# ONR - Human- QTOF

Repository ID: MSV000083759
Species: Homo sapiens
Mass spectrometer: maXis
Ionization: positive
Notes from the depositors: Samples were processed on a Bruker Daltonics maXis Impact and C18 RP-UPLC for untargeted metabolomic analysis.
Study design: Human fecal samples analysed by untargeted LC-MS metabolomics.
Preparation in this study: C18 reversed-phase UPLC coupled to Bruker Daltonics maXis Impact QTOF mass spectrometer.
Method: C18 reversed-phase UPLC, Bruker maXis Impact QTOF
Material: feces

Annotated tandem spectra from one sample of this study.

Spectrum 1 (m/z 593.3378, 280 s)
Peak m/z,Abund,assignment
126.091,3,
166.086,4,C9H12NO2+
180.102,2,
271.145,1,
285.161,2,
303.172,2,
343.167,41,
344.174,65,C22H22N3O+
345.182,63,
346.185,12,
466.237,1,
468.252,12,
469.258,10,C28H37O6+
470.268,100,
471.271,25,
472.274,3,
591.322,3,
593.337,18,C33H45N4O6+ precursor
Call: C33H45N4O6+; most likely C33H44N4O6 as [M+H]+. No structure assigned. Confidence 0.99.
Candidates for C33H44N4O6 [M+H]+, with the chance of each: Urobilinogen, CCC1=C(C)C(Cc2[nH]c(Cc3[nH]c(CC4NC(=O)C(C)=C4CC)c(C)c3CCC(=O)O)c(CCC(=O)O)c2C)NC1=O 49% | CCC1=C(C)C(Cc2[nH]c(Cc3[nH]c(CC4NC(=O)C(CC)=C4C)c(C)c3CCC(=O)O)c(CCC(=O)O)c2C)NC1=O 3% | CCC=C(C)C(Cc1[nH]c(C=C2N=C(CC3NC(=O)C(C)=C3CC)C(C)=C2CCC(=O)O)c(CCC(=O)O)c1C)NC=O 3% | something else 45%

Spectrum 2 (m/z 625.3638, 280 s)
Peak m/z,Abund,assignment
180.102,1,
289.157,3,
299.139,6,
300.143,1,
301.156,14,
302.158,3,
303.170,2,
329.152,6,
330.154,1,
343.167,13,
344.175,39,C22H22N3O+
345.179,10,
373.179,5,
374.182,2,
393.971,2,
450.241,2,
466.237,22,C31H32NO3+
467.240,8,
468.253,100,
469.257,33,
470.261,7,
477.992,2,
498.264,2,
499.268,3,
540.009,6,
541.016,1,
558.020,2,
591.322,5,C33H43N4O6+
592.327,2,
593.338,80,C33H45N4O6+
594.341,30,
595.345,7,
617.336,2,
622.034,50,
623.036,12,
625.361,3,C34H49N4O7+ precursor
Call: C34H49N4O7+; most likely C34H48N4O7 as [M+H]+. No structure assigned. Class: Tetrapyrroles and derivatives. Confidence 0.94.

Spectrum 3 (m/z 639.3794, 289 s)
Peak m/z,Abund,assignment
126.091,1,
180.102,2,
285.161,1,
289.156,3,
301.156,12,
302.160,3,
303.171,1,
329.151,7,
330.154,2,
343.167,14,
344.174,42,C22H22N3O+
345.178,9,
450.242,2,
466.232,3,
467.244,3,
468.252,100,C26H34N3O5+
469.256,35,
470.258,6,
514.292,1,
591.321,2,
593.337,76,C33H45N4O6+
594.339,29,
595.343,6,
639.380,2,C35H51N4O7+ precursor
Call: C35H51N4O7+; most likely C35H50N4O7 as [M+H]+. No structure assigned. Class: Tetrapyrroles and derivatives. Confidence 0.93.

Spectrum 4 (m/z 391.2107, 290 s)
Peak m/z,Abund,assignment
97.064,2,
107.086,3,C8H11+
109.101,2,C8H13+
117.069,2,
123.080,2,C8H11O+
124.076,3,
133.101,2,C10H13+
135.082,1,
145.098,1,
153.091,2,C9H13O2+
167.069,2,
168.107,2,
181.049,2,C9H9O4+
187.108,2,C11H16NaO+
191.063,2,
197.135,2,
221.085,2,
235.097,2,C13H15O4+
247.135,2,C15H19O3+
251.126,25,
252.134,3,
259.094,2,C13H16NaO4+
263.134,2,
277.102,2,C13H18NaO5+
285.117,2,
333.170,3,
335.187,2,C19H27O5+
345.184,3,
347.217,2,C19H32NaO4+
373.199,10,C20H30NaO5+
374.207,3,
375.215,7,
377.195,2,C19H30NaO6+
389.195,21,
389.251,4,
391.211,100,C20H32NaO6+ precursor
Call: The ion is C20H32NaO6+. Confidence 0.91.
Candidates for C20H32O6 [M+Na]+, with the chance of each: COC(=O)C(C)C1CCC(C)(C=CC(=O)C(C)(C)CCCC(C)=O)OO1 5% | CC(CCCC1(C)OCC2(CC(=O)O)CCC1O2)C(=O)C=CC(C)(C)O 5% | Picronolide, CCC1OC(=O)C(C)C(=O)C(C)C(O)C(C)CC(C)C(=O)C=CC1(C)O 5% | Platenolide A, CCC1CC(C)C(=O)C=CC=CCC(C)OC(=O)CC(O)C(OC)C1O 4% | something else 81%

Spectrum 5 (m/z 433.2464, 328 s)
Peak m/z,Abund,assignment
83.086,6,C6H11+
97.101,30,C7H13+
101.059,4,
105.070,4,C8H9+
107.086,14,C8H11+
121.103,5,
125.096,56,C8H13O+
126.099,6,
135.080,9,C9H11O+
136.062,4,
143.109,4,
153.092,13,C9H13O2+
157.086,5,C8H13O3+
165.091,6,C10H13O2+
171.102,40,C9H15O3+
172.105,6,
186.033,5,
189.112,29,C9H17O4+
213.118,4,
227.129,100,C12H19O4+
228.131,16,
241.141,6,C13H21O4+
245.139,44,C12H21O5+
246.145,7,
259.149,4,
287.138,12,
289.146,4,
295.154,4,
305.174,4,
309.126,19,
310.128,5,
377.202,4,
397.227,12,
415.239,17,
431.210,13,
431.244,18,
Call: Tentative composition C21H37O9+.

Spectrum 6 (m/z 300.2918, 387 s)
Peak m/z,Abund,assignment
79.054,13,C6H7+
81.069,30,C6H9+
83.084,22,C6H11+
88.075,26,
91.054,24,C7H7+
93.069,42,C7H9+
95.085,54,C7H11+
97.064,14,C6H9O+
97.102,10,C7H13+
102.090,9,
106.086,25,
107.087,14,
108.086,8,
109.103,37,C8H13+
114.092,11,
119.089,10,
121.100,21,C9H13+
123.116,10,C9H15+
133.097,8,
135.116,14,C10H15+
137.096,10,C9H13O+
151.110,13,C10H15O+
227.057,12,
238.252,12,C16H32N+
258.279,9,C16H36NO+
263.204,8,
264.271,26,
273.101,8,
280.266,12,
282.281,100,C18H36NO+
283.285,13,
284.295,63,
298.244,13,
Call: The ion is C18H38NO2+. Confidence 0.96.

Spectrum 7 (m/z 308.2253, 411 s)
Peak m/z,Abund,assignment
71.086,2,
91.054,4,C7H7+
93.070,2,
97.101,3,
107.086,4,C8H11+
117.074,4,
119.085,2,
122.065,5,
125.097,5,C8H13O+
133.101,2,
135.078,3,
136.932,3,
138.129,5,
147.115,2,
163.109,2,
164.108,62,C10H14NO+
165.111,6,
166.130,2,
171.099,2,
176.142,2,
178.122,5,C11H16NO+
191.108,2,
192.139,100,C12H18NO+
193.141,16,
210.148,2,
241.077,2,
262.218,5,C17H28NO+
288.198,4,
290.213,9,C18H28NO2+
293.214,7,
Call: C18H30NO3+; most likely C18H29NO3 as [M+H]+. No structure assigned. Confidence 0.97.
Candidates for C18H29NO3 [M+H]+, with the chance of each: CCCCCc1ccc(C(=O)CCCCCCCC(=O)O)[nH]1 (in silico) 15% | something else 85%

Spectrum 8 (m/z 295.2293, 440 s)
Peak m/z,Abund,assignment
67.056,19,C5H7+
69.070,11,C5H9+
79.054,50,C6H7+
81.034,94,C5H5O+
81.070,47,C6H9+
83.049,15,C5H7O+
91.054,43,C7H7+
93.071,43,C7H9+
95.049,52,C6H7O+
95.085,30,C7H11+
105.069,54,C8H9+
107.085,39,C8H11+
109.066,23,C7H9O+
109.101,36,C8H13+
111.080,12,C7H11O+
119.086,29,C9H11+
121.101,19,C9H13+
123.080,11,C8H11O+
123.118,16,C9H15+
125.096,18,C8H13O+
131.084,15,C10H11+
133.102,38,C10H13+
135.116,16,C10H15+
143.085,12,C11H11+
145.102,13,C11H13+
147.117,35,C11H15+
151.111,100,C10H15O+
152.114,11,
153.127,10,C10H17O+
157.101,13,C12H13+
161.132,18,C12H17+
163.114,10,
165.128,87,C11H17O+
179.144,24,C12H19O+
249.222,18,C17H29O+
277.218,42,C18H29O2+
Call: C18H31O3+; most likely C18H30O3 as [M+H]+. No structure assigned. Confidence 0.98.

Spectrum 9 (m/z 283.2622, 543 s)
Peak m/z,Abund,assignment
81.069,64,C6H9+
83.087,39,
93.068,41,C7H9+
95.085,100,C7H11+
102.091,32,
107.083,39,
121.099,61,C9H13+
135.116,47,C10H15+
195.182,32,
Call: C18H35O2+; most likely C18H34O2 as [M+H]+. No structure assigned. Confidence 0.92.

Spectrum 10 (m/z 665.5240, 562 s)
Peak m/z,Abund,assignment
163.109,3,
235.124,3,
248.135,3,
254.250,3,
270.275,3,
294.281,3,
311.294,18,C20H39O2+
312.290,19,C19H38NO2+
387.258,3,
506.489,6,C33H64NO2+
524.504,100,C33H66NO3+
525.508,38,
526.511,9,
549.366,3,
662.469,8,
663.388,3,
663.472,15,
Call: C35H74N2O7P+; most likely C35H73N2O7P as [M+H]+. No structure assigned. Class: Organic phosphoric acids and derivatives. Confidence 0.96.

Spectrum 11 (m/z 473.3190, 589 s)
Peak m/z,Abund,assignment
147.114,2,
149.058,2,
173.033,2,
184.888,4,
249.068,22,
250.072,4,
305.130,61,C17H22O3P+
306.133,11,
361.192,100,C21H30O3P+
362.196,32,
363.200,3,
417.254,23,C25H38O3P+
418.255,9,
419.259,2,
471.252,1,
471.350,5,
Call: C29H46O3P+; most likely C29H45O3P as [M+H]+. No structure assigned. Class: Benzene and substituted derivatives. Confidence 0.94.
Candidates for C29H45O3P [M+H]+, with the chance of each: CC(C)(C)c1ccc(OP(C)(=O)Oc2ccc(C(C)(C)C)cc2C(C)(C)C)c(C(C)(C)C)c1 25% | bis(2,4-ditert-butylphenyl) methyl phosphite, COP(Oc1ccc(C(C)(C)C)cc1C(C)(C)C)Oc1ccc(C(C)(C)C)cc1C(C)(C)C 14% | Cc1cc(C(C)(C)C)c(OP(O)Oc2ccc(C(C)(C)C)cc2C(C)(C)C)c(C(C)(C)C)c1 11% | something else 50%

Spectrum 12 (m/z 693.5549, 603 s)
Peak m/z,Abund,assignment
109.101,1,
137.130,1,
167.105,1,
237.109,1,
266.285,2,
284.295,1,
308.297,3,
319.219,1,
321.241,3,
322.244,1,
326.306,12,C20H40NO2+
327.306,2,
357.284,1,
401.307,1,
414.300,1,
427.315,1,
534.525,6,C35H68NO2+
535.529,3,
550.514,1,
552.535,100,C35H70NO3+
553.467,1,
553.538,38,
554.545,7,
555.539,1,
690.494,1,
690.536,2,
691.493,12,
Call: [M+H]+ of PE-Cer 35:0;O3, C37H77N2O7P. Confidence 0.91.

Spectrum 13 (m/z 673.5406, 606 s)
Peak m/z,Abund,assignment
121.100,3,
125.095,5,C8H13O+
135.115,3,
145.100,7,C11H13+
147.114,4,
149.131,9,C11H17+
159.116,3,
161.130,3,
163.146,3,
193.119,3,
199.147,4,
201.162,4,C15H21+
215.177,8,C16H23+
227.143,9,C16H19O+
245.153,17,C16H21O2+
246.157,3,
247.172,3,
247.241,3,
255.179,3,
259.168,3,
265.252,5,C18H33O+
279.233,3,
309.257,43,C23H33+
310.261,13,
311.268,3,
319.240,3,
337.252,35,C24H33O+
338.256,8,
339.264,4,C24H35O+
355.262,100,C24H35O2+
356.267,26,
357.277,20,C24H37O2+
358.284,4,
373.272,8,C24H37O3+
374.273,3,
671.451,3,
Call: C42H73O6+; most likely C42H72O6 as [M+H]+. No structure assigned. Class: Steroids and steroid derivatives. Confidence 0.96.
Candidates for C42H72O6 [M+H]+, with the chance of each: CCCCCCC(O)CCCCCCCCCCC(=O)OC1CCC2(C)C(CCC3C2CC(=O)C2(C)C(C(C)CCC(=O)O)CCC32)C1 (in silico) 9% | CCCCCCCCC=CCCCCCCCC(=O)OC1CCC2(C)C(C1)CC(O)C1C2CC(O)C2(C)C(C(C)CCC(=O)O)CCC12 7% | something else 84%

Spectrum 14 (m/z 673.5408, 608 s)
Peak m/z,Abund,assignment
125.095,3,
135.115,3,
145.101,7,C11H13+
147.115,5,C11H15+
149.131,7,C11H17+
163.147,4,C12H19+
193.120,3,
199.146,5,C15H19+
201.163,4,C15H21+
213.162,2,
215.179,4,C16H23+
227.142,7,C16H19O+
241.157,3,
245.153,15,C16H21O2+
246.157,2,
247.166,3,
247.243,3,
255.178,2,
265.254,4,
279.232,3,
283.263,4,
309.257,51,C23H33+
310.260,11,
311.264,2,
317.171,2,
319.242,5,C24H31+
337.253,30,C24H33O+
338.256,8,
355.263,100,C24H35O2+
356.265,26,
357.277,17,C24H37O2+
358.283,5,
373.274,6,C24H37O3+
417.227,3,
671.479,3,
671.514,3,
Call: C42H73O6+; most likely C42H72O6 as [M+H]+. No structure assigned. Class: Steroids and steroid derivatives. Confidence 0.96.
Candidates for C42H72O6 [M+H]+, with the chance of each: CCCCCCC(O)CCCCCCCCCCC(=O)OC1CCC2(C)C(CCC3C2CC(=O)C2(C)C(C(C)CCC(=O)O)CCC32)C1 (in silico) 9% | CCCCCCCCC=CCCCCCCCC(=O)OC1CCC2(C)C(C1)CC(O)C1C2CC(O)C2(C)C(C(C)CCC(=O)O)CCC12 7% | something else 84%

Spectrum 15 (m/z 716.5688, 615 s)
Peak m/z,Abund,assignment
151.147,2,
175.150,3,
184.069,2,
211.093,4,
252.267,17,C17H34N+
253.269,6,
264.267,100,C18H34N+
265.272,24,
266.283,3,
272.256,6,C16H34NO2+
282.278,11,C18H36NO+
283.287,3,
306.209,2,
314.270,2,
333.200,2,
339.271,3,
340.270,3,
381.203,2,
414.303,5,
415.306,10,C23H43O6+
416.303,2,
506.488,6,C33H64NO2+
507.494,6,C37H63+
518.493,30,C34H64NO2+
519.496,12,
520.506,9,C34H66NO2+
521.510,2,
536.504,13,C34H66NO3+
537.506,9,C38H65O+
574.512,2,
698.558,8,C40H76NO8+
699.559,6,
713.437,2,
713.496,3,
714.485,2,
714.561,3,
Call: C40H78NO9+; most likely C40H77NO9 as [M+H]+. No structure assigned. Class: Sphingolipids. Confidence 0.98.

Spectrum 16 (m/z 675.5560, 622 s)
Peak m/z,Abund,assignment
109.100,2,
121.100,3,
135.115,5,C10H15+
147.114,4,
149.131,7,C11H17+
161.131,4,
163.147,5,C12H19+
175.147,4,C13H19+
177.162,3,
189.162,3,
193.120,3,
195.136,4,C12H19O2+
201.163,4,
203.177,2,
207.137,3,
211.147,2,
215.178,7,C16H23+
221.154,5,C14H21O2+
229.193,3,
235.168,3,
243.210,2,
247.168,7,C16H23O2+
247.241,4,C18H31+
249.183,2,
261.184,6,C17H25O2+
265.251,8,C18H33O+
266.256,2,
275.199,6,C18H27O2+
283.262,8,C18H35O2+
311.272,6,C23H35+
321.259,6,
339.268,14,C24H35O+
340.270,4,
357.278,100,C24H37O2+
358.282,26,
359.286,3,
Call: The ion is C42H75O6+. Class: Steroids and steroid derivatives. Confidence 0.90.

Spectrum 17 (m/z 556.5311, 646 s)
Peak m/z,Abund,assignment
95.086,6,C7H11+
97.100,3,
109.101,5,C8H13+
111.113,5,
123.114,4,
137.057,3,
142.936,20,
144.931,5,
209.075,3,
240.267,7,C16H34N+
252.266,49,C17H34N+
253.278,5,
264.269,18,C18H34N+
265.272,7,
268.261,12,C17H34NO+
270.279,99,C17H36NO+
271.286,11,
275.161,4,
282.279,5,C18H36NO+
284.297,5,C18H38NO+
286.274,5,C17H36NO2+
288.286,7,C17H38NO2+
294.284,3,
296.251,3,
312.292,5,C19H38NO2+
313.291,5,
502.496,8,C34H64NO+
520.507,31,C34H66NO2+
521.509,12,
538.520,100,C34H68NO3+
539.523,45,
540.527,7,
553.283,4,
553.382,3,
553.446,3,
556.531,12,C34H70NO4+ precursor
Call: C34H70NO4+; most likely C34H69NO4 as [M+H]+. No structure assigned. Class: Sphingolipids. Confidence 0.97.

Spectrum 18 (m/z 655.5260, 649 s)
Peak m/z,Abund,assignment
81.071,4,C6H9+
95.085,7,C7H11+
97.099,7,C7H13+
106.049,28,C3H8NO3+
109.099,7,C8H13+
111.115,6,C8H15+
116.032,5,C4H6NO3+
123.116,7,C9H15+
135.115,10,C10H15+
137.134,7,C10H17+
145.059,63,C5H9N2O3+
145.100,4,C11H13+
149.130,7,C6H17N2O2+
163.071,7,C5H11N2O4+
210.189,5,
233.227,31,C17H29+
251.236,58,C17H31O+
252.242,11,
280.262,73,C18H34NO+
281.265,22,
298.273,14,C18H36NO2+
308.257,100,C19H34NO2+
309.261,15,
326.268,36,C19H36NO3+
327.273,10,
330.265,8,
357.282,5,C24H37O2+
371.257,8,
395.292,40,C22H39N2O4+
396.292,9,C19H42NO7+
413.302,35,C22H41N2O5+
414.304,10,
415.307,4,
637.516,9,C37H69N2O6+
638.516,4,
652.539,6,
Call: C37H71N2O7+; most likely C37H70N2O7 as [M+H]+. No structure assigned. Class: Carboxylic acids and derivatives. Confidence 1.00.
Candidates for C37H70N2O7 [M+H]+, with the chance of each: CC(C)CCCCCCCCCCCC(=O)OC(CCCCCCCCCCCC(C)C)CC(=O)NCC(=O)NC(CO)C(=O)O 49% | NAGlySer 15:0/17:0, CCCCCCCCCCCCCCC(=O)OC(CCCCCCCC)CCCCCCCC(=O)NCC(=O)NC(CO)C(=O)O 5% | something else 46%

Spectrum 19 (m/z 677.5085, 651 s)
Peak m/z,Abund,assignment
128.030,1,C3H7NNaO3+
142.937,4,
249.105,1,
348.249,2,
349.255,1,
391.245,1,
417.274,1,C22H38N2NaO4+
435.283,12,C22H40N2NaO5+
436.285,3,
437.288,1,
544.473,1,
549.310,1,
572.463,1,
573.466,1,
590.476,9,
591.475,4,
592.479,1,
605.362,1,
615.506,1,C36H68N2NaO4+
616.511,1,
659.494,4,C37H68N2NaO6+
660.504,1,
674.504,1,
675.379,1,
675.432,1,
675.496,3,
677.507,100,C37H70N2NaO7+ precursor
Call: C37H70N2NaO7+; most likely C37H70N2O7 as [M+Na]+. No structure assigned. Class: Carboxylic acids and derivatives. Confidence 0.97.
Candidates for C37H70N2O7 [M+Na]+, with the chance of each: CC(C)CCCCCCCCCCCC(=O)OC(CCCCCCCCCCCC(C)C)CC(=O)NCC(=O)NC(CO)C(=O)O 48% | NAGlySer 15:0/17:0, CCCCCCCCCCCCCCC(=O)OC(CCCCCCCC)CCCCCCCC(=O)NCC(=O)NC(CO)C(=O)O 7% | CCCC(C)CCCCCCCCCC(CC(=O)NCC(=O)NC(CO)C(=O)O)OC(=O)CCCCCCCCCCCC(C)C 5% | something else 40%

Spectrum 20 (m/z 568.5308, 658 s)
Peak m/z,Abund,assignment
109.100,6,C8H13+
123.041,6,
137.053,4,
159.970,3,
164.919,16,
177.981,3,
193.084,7,
195.099,5,C11H15O3+
209.078,3,
237.106,5,
249.111,3,
251.126,3,
252.268,29,C17H34N+
253.274,7,
261.144,6,
264.268,100,C18H34N+
265.104,3,
265.270,24,
266.272,7,
267.120,3,
282.281,31,C18H36NO+
283.281,6,
299.305,3,
310.308,9,C20H40NO+
311.310,5,
411.365,4,
502.499,4,
520.498,3,
532.507,4,
550.516,8,C35H68NO3+
565.290,3,
565.367,4,
565.573,3,
566.372,3,
566.561,3,
Call: C35H70NO4+; most likely C35H69NO4 as [M+H]+. No structure assigned. Class: Sphingolipids. Confidence 0.94.
Candidates for C35H69NO4 [M+H]+, with the chance of each: CCCCCCCCCCCCCC=CC(O)C(CO)NC(=O)CCCCCCCCCCCCCCCOC 18% | something else 82%
